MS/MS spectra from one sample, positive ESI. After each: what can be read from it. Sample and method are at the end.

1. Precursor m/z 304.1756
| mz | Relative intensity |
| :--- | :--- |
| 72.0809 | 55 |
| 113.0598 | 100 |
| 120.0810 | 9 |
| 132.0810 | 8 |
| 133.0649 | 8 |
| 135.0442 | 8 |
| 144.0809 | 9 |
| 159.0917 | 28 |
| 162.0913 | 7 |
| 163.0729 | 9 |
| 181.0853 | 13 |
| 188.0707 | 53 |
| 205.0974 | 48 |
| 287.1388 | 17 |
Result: Ion formula C14H26NO6+; adduct and structure open. Confidence 0.91. Retention time: 2.5 min.
Peak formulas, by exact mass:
- 113.0598 = C6H9O2+
- 133.0649 = C9H9O+
- 135.0442 = C8H7O2+
- 162.0913 = C10H12NO+
- 188.0707 = C11H10NO2+

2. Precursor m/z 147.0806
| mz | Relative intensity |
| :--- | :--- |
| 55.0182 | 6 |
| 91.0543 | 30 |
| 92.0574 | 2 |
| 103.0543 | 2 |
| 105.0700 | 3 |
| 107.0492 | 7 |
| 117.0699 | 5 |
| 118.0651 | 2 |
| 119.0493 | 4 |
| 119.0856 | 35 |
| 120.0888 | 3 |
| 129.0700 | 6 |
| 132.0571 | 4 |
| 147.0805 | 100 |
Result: Ion formula C10H11O+; adduct and structure open. Confidence 1.00. Retention time: 2.4 min.
Peak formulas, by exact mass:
- 55.0182 = C3H3O+
- 91.0543 = C7H7+
- 103.0543 = C8H7+
- 105.0700 = C8H9+
- 107.0492 = C7H7O+
- 117.0699 = C9H9+
- 119.0493 = C8H7O+
- 119.0856 = C9H11+
- 129.0700 = C10H9+
- 132.0571 = C9H8O+•
- 147.0805 = C10H11O+ (precursor)

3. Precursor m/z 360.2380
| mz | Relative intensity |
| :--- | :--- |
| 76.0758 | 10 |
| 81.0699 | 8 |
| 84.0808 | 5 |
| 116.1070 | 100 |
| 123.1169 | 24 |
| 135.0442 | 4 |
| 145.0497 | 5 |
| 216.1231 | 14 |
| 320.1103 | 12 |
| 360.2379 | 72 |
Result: Likely formula C18H33NO6 ([M+H]+, ion C18H34NO6+). Confidence 0.94. Retention time: 2.3 min.
Peak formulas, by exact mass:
- 76.0758 = C3H10NO+
- 81.0699 = C6H9+
- 84.0808 = C5H10N+
- 116.1070 = C6H14NO+
- 123.1169 = C9H15+
- 135.0442 = C8H7O2+
- 145.0497 = C6H9O4+
- 216.1231 = C10H18NO4+
- 360.2379 = C18H34NO6+ (precursor)

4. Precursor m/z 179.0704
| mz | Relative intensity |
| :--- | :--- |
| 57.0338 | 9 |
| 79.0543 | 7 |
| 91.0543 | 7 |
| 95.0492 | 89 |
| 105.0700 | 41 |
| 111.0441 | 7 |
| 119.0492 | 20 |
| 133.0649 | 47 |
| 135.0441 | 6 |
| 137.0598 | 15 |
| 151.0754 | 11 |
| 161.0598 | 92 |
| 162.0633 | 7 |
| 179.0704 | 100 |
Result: Ion formula C10H11O3+; adduct and structure open. Confidence 1.00. Retention time: 2.4 min.
Peak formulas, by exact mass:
- 57.0338 = C3H5O+
- 79.0543 = C6H7+
- 91.0543 = C7H7+
- 95.0492 = C6H7O+
- 105.0700 = C8H9+
- 111.0441 = C6H7O2+
- 119.0492 = C8H7O+
- 133.0649 = C9H9O+
- 135.0441 = C8H7O2+
- 137.0598 = C8H9O2+
- 151.0754 = C9H11O2+
- 161.0598 = C10H9O2+
- 179.0704 = C10H11O3+ (precursor)

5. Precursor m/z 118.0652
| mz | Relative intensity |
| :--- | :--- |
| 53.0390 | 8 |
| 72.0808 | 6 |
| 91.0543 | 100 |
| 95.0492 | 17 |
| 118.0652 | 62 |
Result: Ion formula C8H8N+; adduct and structure open. Confidence 1.00. Retention time: 2.5 min.
Peak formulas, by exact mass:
- 53.0390 = C4H5+
- 91.0543 = C7H7+
- 118.0652 = C8H8N+ (precursor)

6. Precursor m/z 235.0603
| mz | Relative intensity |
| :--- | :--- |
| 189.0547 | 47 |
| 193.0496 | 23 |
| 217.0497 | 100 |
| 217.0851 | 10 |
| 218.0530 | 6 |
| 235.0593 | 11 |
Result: Likely formula C12H10O5 ([M+H]+, ion C12H11O5+). Confidence 0.94. Retention time: 2.3 min.
Candidates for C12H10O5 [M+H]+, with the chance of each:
- Cc1cc(=O)c2c(CC(=O)O)cc(O)cc2o1, p=0.12
- Anhydrobrazilic Acid, COc1ccc2c(=O)c(CC(=O)O)coc2c1, p=0.08
- 6-acetyl-5,7-dihydroxy-2-methylchromen-4-one, CC(=O)c1c(O)cc2oc(C)cc(=O)c2c1O, p=0.04
- not listed, p=0.76
Peak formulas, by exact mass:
- 189.0547 = C11H9O3+
- 193.0496 = C10H9O4+
- 217.0497 = C12H9O4+
- 235.0593 = C12H11O5+ (precursor)

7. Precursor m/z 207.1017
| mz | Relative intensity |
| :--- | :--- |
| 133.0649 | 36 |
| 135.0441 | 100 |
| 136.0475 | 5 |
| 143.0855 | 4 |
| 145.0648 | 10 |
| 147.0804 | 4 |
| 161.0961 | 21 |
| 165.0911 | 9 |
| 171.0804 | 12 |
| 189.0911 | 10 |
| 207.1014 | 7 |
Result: Ion formula C12H15O3+; adduct and structure open. Confidence 1.00. Retention time: 2.2 min.
Candidates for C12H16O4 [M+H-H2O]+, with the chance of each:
- 1-(1,3-Dihydro-4-hydroxy-1-isobenzofuran, CC(O)C(O)CC1OCc2c(O)cccc21, p=0.10
- not listed, p=0.90
Peak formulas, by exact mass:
- 133.0649 = C9H9O+
- 135.0441 = C8H7O2+
- 143.0855 = C11H11+
- 145.0648 = C10H9O+
- 147.0804 = C10H11O+
- 161.0961 = C11H13O+
- 165.0911 = C10H13O2+
- 171.0804 = C12H11O+
- 189.0911 = C12H13O2+
- 207.1014 = C12H15O3+ (precursor)

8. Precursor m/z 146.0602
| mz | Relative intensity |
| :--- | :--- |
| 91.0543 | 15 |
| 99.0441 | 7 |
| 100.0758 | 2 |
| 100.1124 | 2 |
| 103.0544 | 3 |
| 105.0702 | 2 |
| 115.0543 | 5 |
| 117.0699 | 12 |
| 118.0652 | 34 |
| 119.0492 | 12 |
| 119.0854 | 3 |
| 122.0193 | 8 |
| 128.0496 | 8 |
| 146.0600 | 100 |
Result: Ion formula C9H8NO+; adduct and structure open. Confidence 1.00. Retention time: 2.2 min.
Peak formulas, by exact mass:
- 91.0543 = C7H7+
- 103.0544 = C8H7+
- 118.0652 = C8H8N+
- 119.0492 = C8H7O+
- 128.0496 = C9H6N+
- 146.0600 = C9H8NO+ (precursor)

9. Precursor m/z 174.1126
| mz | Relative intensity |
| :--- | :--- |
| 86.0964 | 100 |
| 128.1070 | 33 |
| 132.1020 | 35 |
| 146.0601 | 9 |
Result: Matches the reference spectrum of N-acetyl-l-leucine. Formula C8H15NO3, ion [M+H]+, structure CC(=O)NC(CC(C)C)C(=O)O. No standard was run, so an isomer is possible. Retention time: 2.4 min.
Peak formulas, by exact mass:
- 86.0964 = C5H12N+
- 128.1070 = C7H14NO+
- 132.1020 = C6H14NO2+

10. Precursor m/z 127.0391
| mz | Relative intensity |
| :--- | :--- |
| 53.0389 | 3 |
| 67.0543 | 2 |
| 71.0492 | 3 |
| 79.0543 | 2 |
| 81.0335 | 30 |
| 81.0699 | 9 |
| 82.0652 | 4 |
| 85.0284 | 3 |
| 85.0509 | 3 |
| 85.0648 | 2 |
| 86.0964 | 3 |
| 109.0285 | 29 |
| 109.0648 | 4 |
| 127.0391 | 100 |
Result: Ion formula C6H7O3+; adduct and structure open. Confidence 1.00. Retention time: 2.2 min.
Peak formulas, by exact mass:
- 53.0389 = C4H5+
- 71.0492 = C4H7O+
- 81.0335 = C5H5O+
- 85.0284 = C4H5O2+
- 109.0285 = C6H5O2+
- 127.0391 = C6H7O3+ (precursor)

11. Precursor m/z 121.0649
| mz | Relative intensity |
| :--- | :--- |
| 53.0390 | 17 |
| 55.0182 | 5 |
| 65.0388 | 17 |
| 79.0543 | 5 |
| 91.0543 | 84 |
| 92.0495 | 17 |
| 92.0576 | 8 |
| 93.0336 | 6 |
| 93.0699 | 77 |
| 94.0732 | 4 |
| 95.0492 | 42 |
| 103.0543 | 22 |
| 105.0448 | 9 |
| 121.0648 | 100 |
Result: Ion formula C8H9O+; adduct and structure open. Confidence 1.00. Retention time: 2.4 min.
Peak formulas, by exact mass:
- 53.0390 = C4H5+
- 55.0182 = C3H3O+
- 65.0388 = C5H5+
- 79.0543 = C6H7+
- 91.0543 = C7H7+
- 93.0336 = C6H5O+
- 93.0699 = C7H9+
- 95.0492 = C6H7O+
- 103.0543 = C8H7+
- 121.0648 = C8H9O+ (precursor)

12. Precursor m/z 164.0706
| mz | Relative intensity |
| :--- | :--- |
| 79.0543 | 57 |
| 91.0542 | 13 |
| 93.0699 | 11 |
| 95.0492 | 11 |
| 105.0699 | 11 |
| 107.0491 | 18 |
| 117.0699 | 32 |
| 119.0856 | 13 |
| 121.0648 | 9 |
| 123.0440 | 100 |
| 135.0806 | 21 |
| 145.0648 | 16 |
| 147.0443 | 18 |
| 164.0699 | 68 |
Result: Ion formula C9H10NO2+; adduct and structure open. Confidence 0.97. Retention time: 2.1 min.
Peak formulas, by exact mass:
- 79.0543 = C6H7+
- 91.0542 = C7H7+
- 93.0699 = C7H9+
- 95.0492 = C6H7O+
- 105.0699 = C8H9+
- 107.0491 = C7H7O+
- 121.0648 = C8H9O+
- 123.0440 = C7H7O2+
- 147.0443 = C9H7O2+
- 164.0699 = C9H10NO2+ (precursor)

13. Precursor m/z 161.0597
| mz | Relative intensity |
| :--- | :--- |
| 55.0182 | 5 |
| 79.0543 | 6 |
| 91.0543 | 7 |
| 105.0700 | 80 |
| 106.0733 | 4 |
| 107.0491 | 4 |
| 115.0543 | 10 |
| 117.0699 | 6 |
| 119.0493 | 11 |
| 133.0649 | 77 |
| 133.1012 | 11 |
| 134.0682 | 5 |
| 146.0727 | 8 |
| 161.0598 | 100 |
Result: Ion formula C10H9O2+; adduct and structure open. Confidence 1.00. Retention time: 2.4 min.
Peak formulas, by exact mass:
- 55.0182 = C3H3O+
- 79.0543 = C6H7+
- 91.0543 = C7H7+
- 105.0700 = C8H9+
- 107.0491 = C7H7O+
- 115.0543 = C9H7+
- 117.0699 = C9H9+
- 119.0493 = C8H7O+
- 133.0649 = C9H9O+
- 161.0598 = C10H9O2+ (precursor)

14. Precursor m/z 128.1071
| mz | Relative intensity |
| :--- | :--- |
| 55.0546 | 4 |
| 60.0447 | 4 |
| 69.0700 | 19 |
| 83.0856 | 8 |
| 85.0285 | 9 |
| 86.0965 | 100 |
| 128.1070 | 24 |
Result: Ion formula C7H14NO+; adduct and structure open. Confidence 1.00. Retention time: 2.3 min.
Candidates, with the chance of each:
- 3-Amino-5-methylhexanoic acid, CC(C)CC(N)CC(=O)O as [M+H-H2O]+, p=0.24
- 4-butylazetidin-2-one, CCCCC1CC(=O)N1 as [M+H]+, p=0.05
- 3-Amino-4-methylhexanoic acid, CCC(C)C(N)CC(=O)O as [M+H-H2O]+, p=0.04
- 4-(2-methylpropyl)azetidin-2-one, CC(C)CC1CC(=O)N1 as [M+H]+, p=0.03
- not listed, p=0.64
Peak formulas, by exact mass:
- 55.0546 = C4H7+
- 60.0447 = C2H6NO+
- 69.0700 = C5H9+
- 83.0856 = C6H11+
- 86.0965 = C5H12N+
- 128.1070 = C7H14NO+ (precursor)

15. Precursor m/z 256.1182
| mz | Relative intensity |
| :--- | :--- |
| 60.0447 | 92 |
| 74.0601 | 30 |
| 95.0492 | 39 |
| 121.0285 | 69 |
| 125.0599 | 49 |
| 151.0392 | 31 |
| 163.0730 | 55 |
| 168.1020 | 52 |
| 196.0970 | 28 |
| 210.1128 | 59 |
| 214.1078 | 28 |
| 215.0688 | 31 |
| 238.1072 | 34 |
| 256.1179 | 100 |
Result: Ion formula C12H18NO5+; adduct and structure open. Confidence 0.99. Retention time: 2.2 min.
Candidates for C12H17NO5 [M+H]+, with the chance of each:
- Rubrobramide, CC(C)CC12NC(=O)C3(O)C(=O)CC(C)(OC13)O2, p=0.10
- not listed, p=0.90
Peak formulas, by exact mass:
- 60.0447 = C2H6NO+
- 74.0601 = C3H8NO+
- 95.0492 = C6H7O+
- 121.0285 = C7H5O2+
- 125.0599 = C7H9O2+
- 151.0392 = C8H7O3+
- 168.1020 = C9H14NO2+
- 196.0970 = C10H14NO3+
- 210.1128 = C11H16NO3+
- 214.1078 = C10H16NO4+
- 238.1072 = C12H16NO4+
- 256.1179 = C12H18NO5+ (precursor)

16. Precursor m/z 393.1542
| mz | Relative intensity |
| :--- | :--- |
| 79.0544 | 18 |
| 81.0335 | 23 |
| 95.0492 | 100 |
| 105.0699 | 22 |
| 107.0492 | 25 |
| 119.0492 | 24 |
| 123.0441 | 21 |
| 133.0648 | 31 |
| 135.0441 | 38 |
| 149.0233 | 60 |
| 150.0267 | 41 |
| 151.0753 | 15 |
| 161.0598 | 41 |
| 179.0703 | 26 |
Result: Tentative composition C20H25O8+. Confidence 0.81. Retention time: 2.3 min.
Candidates, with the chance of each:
- Vermiculine, CC(=O)CC1CCC(=O)C=CC(=O)OC(CC(C)=O)CCC(=O)C=CC(=O)O1 as [M+H]+, p=0.19
- Diplopyrone, CC(O)C1C=CC2OC(=O)C=CC2O1 as [2M+H]+, p=0.10
- Diplobifuranylone D, CC(O)C1C=CC(C2C=CC(=O)O2)O1 as [2M+H]+, p=0.03
- not listed, p=0.68
Peak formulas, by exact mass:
- 79.0544 = C6H7+
- 81.0335 = C5H5O+
- 95.0492 = C6H7O+
- 105.0699 = C8H9+
- 107.0492 = C7H7O+
- 119.0492 = C8H7O+
- 123.0441 = C7H7O2+
- 133.0648 = C9H9O+
- 135.0441 = C8H7O2+
- 149.0233 = C8H5O3+
- 151.0753 = C9H11O2+
- 161.0598 = C10H9O2+
- 179.0703 = C10H11O3+

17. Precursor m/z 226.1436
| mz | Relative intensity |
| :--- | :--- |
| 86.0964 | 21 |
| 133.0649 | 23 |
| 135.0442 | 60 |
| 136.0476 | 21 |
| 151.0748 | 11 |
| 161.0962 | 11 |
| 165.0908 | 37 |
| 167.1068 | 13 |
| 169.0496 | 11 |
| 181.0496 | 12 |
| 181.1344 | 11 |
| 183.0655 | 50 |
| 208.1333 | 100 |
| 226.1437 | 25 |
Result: Ion formula C12H20NO3+; adduct and structure open. Confidence 0.99. Retention time: 2.2 min.
Peak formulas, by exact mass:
- 86.0964 = C5H12N+
- 133.0649 = C9H9O+
- 151.0748 = C9H11O2+
- 161.0962 = C11H13O+
- 165.0908 = C10H13O2+
- 167.1068 = C10H15O2+
- 208.1333 = C12H18NO2+
- 226.1437 = C12H20NO3+ (precursor)

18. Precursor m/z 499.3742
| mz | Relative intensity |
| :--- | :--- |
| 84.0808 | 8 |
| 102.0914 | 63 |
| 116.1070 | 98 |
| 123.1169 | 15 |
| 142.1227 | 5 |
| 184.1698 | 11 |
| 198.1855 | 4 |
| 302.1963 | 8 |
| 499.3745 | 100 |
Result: Likely formula C27H50N2O6 ([M+H]+, ion C27H51N2O6+). Confidence 0.97. Retention time: 2.5 min.
Peak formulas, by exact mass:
- 84.0808 = C5H10N+
- 102.0914 = C5H12NO+
- 116.1070 = C6H14NO+
- 123.1169 = C9H15+
- 142.1227 = C8H16NO+
- 184.1698 = C11H22NO+
- 198.1855 = C12H24NO+
- 302.1963 = C15H28NO5+
- 499.3745 = C27H51N2O6+ (precursor)

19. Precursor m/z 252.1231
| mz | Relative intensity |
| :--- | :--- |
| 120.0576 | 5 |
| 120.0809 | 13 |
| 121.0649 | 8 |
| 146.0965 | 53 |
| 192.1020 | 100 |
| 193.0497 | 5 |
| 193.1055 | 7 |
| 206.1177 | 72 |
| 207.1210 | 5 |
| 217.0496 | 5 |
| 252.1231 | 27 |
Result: Likely formula C13H17NO4 ([M+H]+, ion C13H18NO4+). Confidence 1.00. Retention time: 2.4 min.
Peak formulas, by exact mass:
- 120.0809 = C8H10N+
- 121.0649 = C8H9O+
- 146.0965 = C10H12N+
- 192.1020 = C11H14NO2+
- 193.0497 = C10H9O4+
- 206.1177 = C12H16NO2+
- 252.1231 = C13H18NO4+ (precursor)

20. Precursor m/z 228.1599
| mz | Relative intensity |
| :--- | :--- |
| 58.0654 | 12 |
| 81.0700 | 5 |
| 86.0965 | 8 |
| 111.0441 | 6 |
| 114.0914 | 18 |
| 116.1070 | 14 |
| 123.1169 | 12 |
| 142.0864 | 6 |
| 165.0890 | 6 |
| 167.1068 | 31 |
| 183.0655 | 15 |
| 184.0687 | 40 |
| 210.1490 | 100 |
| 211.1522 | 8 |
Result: Ion formula C12H22NO3+; adduct and structure open. Confidence 0.93. Retention time: 2.5 min.
Peak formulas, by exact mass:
- 58.0654 = C3H8N+
- 81.0700 = C6H9+
- 86.0965 = C5H12N+
- 111.0441 = C6H7O2+
- 114.0914 = C6H12NO+
- 116.1070 = C6H14NO+
- 123.1169 = C9H15+
- 142.0864 = C7H12NO2+
- 167.1068 = C10H15O2+
- 210.1490 = C12H20NO2+

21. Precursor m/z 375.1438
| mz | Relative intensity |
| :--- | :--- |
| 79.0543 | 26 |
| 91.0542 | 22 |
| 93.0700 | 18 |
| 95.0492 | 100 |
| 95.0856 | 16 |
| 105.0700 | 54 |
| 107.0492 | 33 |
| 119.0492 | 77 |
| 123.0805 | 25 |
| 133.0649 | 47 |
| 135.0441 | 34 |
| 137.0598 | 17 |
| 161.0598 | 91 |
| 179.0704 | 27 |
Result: Tentative composition C20H23O7+. Confidence 0.81. Retention time: 2.2 min.
Peak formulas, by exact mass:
- 79.0543 = C6H7+
- 91.0542 = C7H7+
- 93.0700 = C7H9+
- 95.0492 = C6H7O+
- 95.0856 = C7H11+
- 105.0700 = C8H9+
- 107.0492 = C7H7O+
- 119.0492 = C8H7O+
- 123.0805 = C8H11O+
- 133.0649 = C9H9O+
- 135.0441 = C8H7O2+
- 137.0598 = C8H9O2+
- 161.0598 = C10H9O2+
- 179.0704 = C10H11O3+

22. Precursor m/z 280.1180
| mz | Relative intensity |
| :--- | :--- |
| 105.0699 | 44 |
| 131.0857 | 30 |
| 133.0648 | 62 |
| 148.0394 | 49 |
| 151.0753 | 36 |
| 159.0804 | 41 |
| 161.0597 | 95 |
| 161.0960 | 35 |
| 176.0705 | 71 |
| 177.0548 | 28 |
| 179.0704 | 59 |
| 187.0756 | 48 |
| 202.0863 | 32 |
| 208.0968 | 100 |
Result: Ion formula C14H18NO5+; adduct and structure open. Confidence 0.99. Retention time: 2.1 min.
Candidates, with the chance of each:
- C=C1C(O)C2(C(=O)N1OC)C(=CCC)C=CC(=O)C2O as [M+H]+, p=0.32
- CCC=C1C=CC(=O)C(O)C12C(=O)N(OC)C1(C)OC21 as [M+H]+, p=0.08
- CC=CC1C=CC(=O)C(O)C12C(=O)N(OC)C(C)(O)C2O as [M+H-H2O]+, p=0.04
- not listed, p=0.56
Peak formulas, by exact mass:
- 105.0699 = C8H9+
- 131.0857 = C10H11+
- 133.0648 = C9H9O+
- 148.0394 = C8H6NO2+
- 151.0753 = C9H11O2+
- 159.0804 = C11H11O+
- 161.0597 = C10H9O2+
- 161.0960 = C11H13O+
- 176.0705 = C10H10NO2+
- 177.0548 = C10H9O3+
- 179.0704 = C10H11O3+
- 187.0756 = C12H11O2+
- 202.0863 = C12H12NO2+
- 208.0968 = C11H14NO3+

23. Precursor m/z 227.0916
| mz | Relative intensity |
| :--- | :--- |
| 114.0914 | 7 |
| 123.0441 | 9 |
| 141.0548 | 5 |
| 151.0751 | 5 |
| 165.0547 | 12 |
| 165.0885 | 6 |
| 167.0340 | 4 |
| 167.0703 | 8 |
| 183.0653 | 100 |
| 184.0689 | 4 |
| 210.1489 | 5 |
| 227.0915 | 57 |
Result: Likely formula C11H14O5 ([M+H]+, ion C11H15O5+). Confidence 0.92. Retention time: 2.5 min.
Candidates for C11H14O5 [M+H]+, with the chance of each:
- pyrenocine B, COc1cc(=O)oc(C)c1C(=O)CC(C)O, p=0.11
- Sarracenin, COC(=O)C1=COC2OC3CC1C2C(C)O3, p=0.07
- Isochlamydosporol, COc1cc(=O)oc2c1C(O)OC(C)C2C, p=0.04
- pyrenocine S, COc1cc(=O)oc2c1COC(C)C2(C)O, p=0.03
- not listed, p=0.75
Peak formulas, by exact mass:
- 123.0441 = C7H7O2+
- 141.0548 = C7H9O3+
- 151.0751 = C9H11O2+
- 165.0547 = C9H9O3+
- 167.0340 = C8H7O4+
- 167.0703 = C9H11O3+
- 183.0653 = C9H11O4+
- 227.0915 = C11H15O5+ (precursor)

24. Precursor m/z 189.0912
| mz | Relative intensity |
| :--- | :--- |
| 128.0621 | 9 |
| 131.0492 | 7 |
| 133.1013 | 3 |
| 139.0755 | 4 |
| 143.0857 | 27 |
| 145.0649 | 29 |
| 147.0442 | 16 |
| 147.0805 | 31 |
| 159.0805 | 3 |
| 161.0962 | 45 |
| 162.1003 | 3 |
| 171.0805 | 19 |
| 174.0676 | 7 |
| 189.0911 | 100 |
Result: Ion formula C12H13O2+; adduct and structure open. Confidence 1.00. Retention time: 2.4 min.
Peak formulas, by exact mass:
- 128.0621 = C10H8+•
- 131.0492 = C9H7O+
- 133.1013 = C10H13+
- 139.0755 = C8H11O2+
- 143.0857 = C11H11+
- 145.0649 = C10H9O+
- 147.0442 = C9H7O2+
- 147.0805 = C10H11O+
- 159.0805 = C11H11O+
- 161.0962 = C11H13O+
- 171.0805 = C12H11O+
- 174.0676 = C11H10O2+•
- 189.0911 = C12H13O2+ (precursor)

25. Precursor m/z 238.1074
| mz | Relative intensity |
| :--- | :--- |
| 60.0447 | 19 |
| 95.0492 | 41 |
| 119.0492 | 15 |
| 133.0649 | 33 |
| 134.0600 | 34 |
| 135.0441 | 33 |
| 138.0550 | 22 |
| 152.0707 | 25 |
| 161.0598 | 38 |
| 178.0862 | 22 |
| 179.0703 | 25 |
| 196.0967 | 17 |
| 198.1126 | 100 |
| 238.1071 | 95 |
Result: Ion formula C12H16NO4+; adduct and structure open. Confidence 0.99. Retention time: 2.4 min.
Peak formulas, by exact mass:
- 60.0447 = C2H6NO+
- 95.0492 = C6H7O+
- 119.0492 = C8H7O+
- 133.0649 = C9H9O+
- 134.0600 = C8H8NO+
- 135.0441 = C8H7O2+
- 138.0550 = C7H8NO2+
- 152.0707 = C8H10NO2+
- 161.0598 = C10H9O2+
- 178.0862 = C10H12NO2+
- 179.0703 = C10H11O3+
- 196.0967 = C10H14NO3+
- 238.1071 = C12H16NO4+ (precursor)

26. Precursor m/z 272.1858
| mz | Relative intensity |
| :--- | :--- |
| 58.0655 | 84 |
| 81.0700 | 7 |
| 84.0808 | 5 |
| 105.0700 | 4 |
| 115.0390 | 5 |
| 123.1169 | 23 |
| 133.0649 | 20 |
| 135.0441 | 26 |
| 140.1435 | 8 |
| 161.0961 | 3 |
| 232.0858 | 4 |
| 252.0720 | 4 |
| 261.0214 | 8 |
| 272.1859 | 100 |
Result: Likely formula C14H25NO4 ([M+H]+, ion C14H26NO4+). Confidence 0.98. Retention time: 2.3 min.
Candidates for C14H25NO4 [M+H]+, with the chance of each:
- COC(=O)CCC(=O)OC1CC(C)(C)NC(C)(C)C1, p=0.11
- CC1(C)CC(OC(=O)CCCC(=O)O)CC(C)(C)N1, p=0.11
- not listed, p=0.78
Peak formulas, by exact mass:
- 58.0655 = C3H8N+
- 81.0700 = C6H9+
- 84.0808 = C5H10N+
- 105.0700 = C8H9+
- 115.0390 = C5H7O3+
- 123.1169 = C9H15+
- 133.0649 = C9H9O+
- 135.0441 = C8H7O2+
- 140.1435 = C9H18N+
- 161.0961 = C11H13O+
- 272.1859 = C14H26NO4+ (precursor)

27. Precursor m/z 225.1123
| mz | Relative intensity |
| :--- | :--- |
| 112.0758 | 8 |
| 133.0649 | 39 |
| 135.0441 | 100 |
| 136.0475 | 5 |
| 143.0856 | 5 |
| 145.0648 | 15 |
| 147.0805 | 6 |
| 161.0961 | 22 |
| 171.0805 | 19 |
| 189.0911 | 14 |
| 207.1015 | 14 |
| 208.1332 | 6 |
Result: Ion formula C12H17O4+; adduct and structure open. Confidence 1.00. Retention time: 2.3 min.
Peak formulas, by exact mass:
- 133.0649 = C9H9O+
- 135.0441 = C8H7O2+
- 143.0856 = C11H11+
- 145.0648 = C10H9O+
- 147.0805 = C10H11O+
- 161.0961 = C11H13O+
- 171.0805 = C12H11O+
- 189.0911 = C12H13O2+
- 207.1015 = C12H15O3+

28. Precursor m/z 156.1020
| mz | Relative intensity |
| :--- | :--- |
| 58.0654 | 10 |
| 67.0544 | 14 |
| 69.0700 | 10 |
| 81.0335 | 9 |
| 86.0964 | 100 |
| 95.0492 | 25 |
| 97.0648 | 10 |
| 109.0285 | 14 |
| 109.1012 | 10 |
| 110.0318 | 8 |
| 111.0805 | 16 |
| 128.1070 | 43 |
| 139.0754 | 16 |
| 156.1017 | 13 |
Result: Ion formula C8H14NO2+; adduct and structure open. Confidence 1.00. Retention time: 2.3 min.
Peak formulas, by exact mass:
- 67.0544 = C5H7+
- 69.0700 = C5H9+
- 81.0335 = C5H5O+
- 95.0492 = C6H7O+
- 97.0648 = C6H9O+
- 111.0805 = C7H11O+
- 139.0754 = C8H11O2+
- 156.1017 = C8H14NO2+ (precursor)

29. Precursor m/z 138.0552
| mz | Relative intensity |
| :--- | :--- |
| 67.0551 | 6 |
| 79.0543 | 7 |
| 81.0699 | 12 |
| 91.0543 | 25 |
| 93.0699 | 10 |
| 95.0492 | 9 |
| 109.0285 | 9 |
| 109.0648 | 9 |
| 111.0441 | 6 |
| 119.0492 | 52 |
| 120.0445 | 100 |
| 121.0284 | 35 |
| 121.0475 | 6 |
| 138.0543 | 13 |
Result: Ion formula C7H8NO2+; adduct and structure open. Confidence 1.00. Retention time: 2.5 min.
Peak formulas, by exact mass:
- 67.0551 = C5H7+
- 79.0543 = C6H7+
- 95.0492 = C6H7O+
- 109.0285 = C6H5O2+
- 111.0441 = C6H7O2+
- 120.0445 = C7H6NO+
- 121.0284 = C7H5O2+
- 138.0543 = C7H8NO2+ (precursor)

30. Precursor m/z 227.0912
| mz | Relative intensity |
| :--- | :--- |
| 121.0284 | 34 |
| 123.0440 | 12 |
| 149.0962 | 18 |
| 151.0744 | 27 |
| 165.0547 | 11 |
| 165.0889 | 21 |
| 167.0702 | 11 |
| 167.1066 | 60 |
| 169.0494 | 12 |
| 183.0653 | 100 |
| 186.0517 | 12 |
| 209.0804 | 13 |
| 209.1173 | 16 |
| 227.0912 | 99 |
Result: Likely formula C11H14O5 ([M+H]+, ion C11H15O5+). Confidence 0.75. Retention time: 2.1 min.
Peak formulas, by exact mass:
- 121.0284 = C7H5O2+
- 123.0440 = C7H7O2+
- 149.0962 = C10H13O+
- 165.0547 = C9H9O3+
- 167.0702 = C9H11O3+
- 169.0494 = C8H9O4+
- 183.0653 = C9H11O4+
- 186.0517 = C8H10O5+•
- 209.0804 = C11H13O4+
- 227.0912 = C11H15O5+ (precursor)

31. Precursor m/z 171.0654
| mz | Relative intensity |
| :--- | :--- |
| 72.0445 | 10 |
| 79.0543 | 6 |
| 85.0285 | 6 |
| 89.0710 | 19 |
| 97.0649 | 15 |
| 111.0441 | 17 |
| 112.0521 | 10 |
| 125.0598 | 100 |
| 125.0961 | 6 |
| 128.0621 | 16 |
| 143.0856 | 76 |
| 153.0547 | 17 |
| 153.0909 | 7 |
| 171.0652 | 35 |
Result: Likely formula C8H10O4 ([M+H]+, ion C8H11O4+). Confidence 0.93. Retention time: 2.4 min.
Candidates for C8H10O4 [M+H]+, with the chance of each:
- Penicillic acid, C=C(C)C(=O)C(=CC(=O)O)OC, p=0.14
- 5-hydroxy-4-methoxy-5-prop-1-en-2-ylfuran-2-one, C=C(C)C1(O)OC(=O)C=C1OC, p=0.06
- not listed, p=0.80
Peak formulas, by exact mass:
- 79.0543 = C6H7+
- 85.0285 = C4H5O2+
- 97.0649 = C6H9O+
- 111.0441 = C6H7O2+
- 125.0598 = C7H9O2+
- 153.0547 = C8H9O3+
- 171.0652 = C8H11O4+ (precursor)

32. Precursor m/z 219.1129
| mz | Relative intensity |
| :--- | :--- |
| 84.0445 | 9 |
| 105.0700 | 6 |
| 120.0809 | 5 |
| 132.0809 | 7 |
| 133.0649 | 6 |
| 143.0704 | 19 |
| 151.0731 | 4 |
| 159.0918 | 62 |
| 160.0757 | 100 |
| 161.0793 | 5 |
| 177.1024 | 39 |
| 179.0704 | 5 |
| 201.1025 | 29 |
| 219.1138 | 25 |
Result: Likely formula C12H14N2O2 ([M+H]+, ion C12H15N2O2+). Confidence 0.83. Retention time: 2.3 min.
Peak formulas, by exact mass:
- 84.0445 = C4H6NO+
- 105.0700 = C8H9+
- 120.0809 = C8H10N+
- 132.0809 = C9H10N+
- 133.0649 = C9H9O+
- 159.0918 = C10H11N2+
- 160.0757 = C10H10NO+
- 177.1024 = C10H13N2O+
- 201.1025 = C12H13N2O+
- 219.1138 = C12H15N2O2+ (precursor)

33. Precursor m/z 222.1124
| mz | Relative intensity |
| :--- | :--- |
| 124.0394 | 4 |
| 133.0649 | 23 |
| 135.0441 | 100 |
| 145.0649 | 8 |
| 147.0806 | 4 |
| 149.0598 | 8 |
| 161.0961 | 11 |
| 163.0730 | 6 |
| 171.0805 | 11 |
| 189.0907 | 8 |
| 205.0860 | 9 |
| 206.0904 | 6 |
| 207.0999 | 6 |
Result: Ion formula C12H16NO3+; adduct and structure open. Confidence 0.99. Retention time: 2.5 min.
Peak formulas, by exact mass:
- 124.0394 = C6H6NO2+
- 133.0649 = C9H9O+
- 135.0441 = C8H7O2+
- 145.0649 = C10H9O+
- 147.0806 = C10H11O+
- 149.0598 = C9H9O2+
- 161.0961 = C11H13O+
- 205.0860 = C12H13O3+

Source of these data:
Acquired on: Q Exactive
Study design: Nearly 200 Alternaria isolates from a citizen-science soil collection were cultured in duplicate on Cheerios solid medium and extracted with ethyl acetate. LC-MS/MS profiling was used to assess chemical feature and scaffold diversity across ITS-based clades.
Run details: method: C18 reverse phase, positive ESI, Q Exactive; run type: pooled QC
Data set: Chemical and Genetic Fungal Diversity
Repository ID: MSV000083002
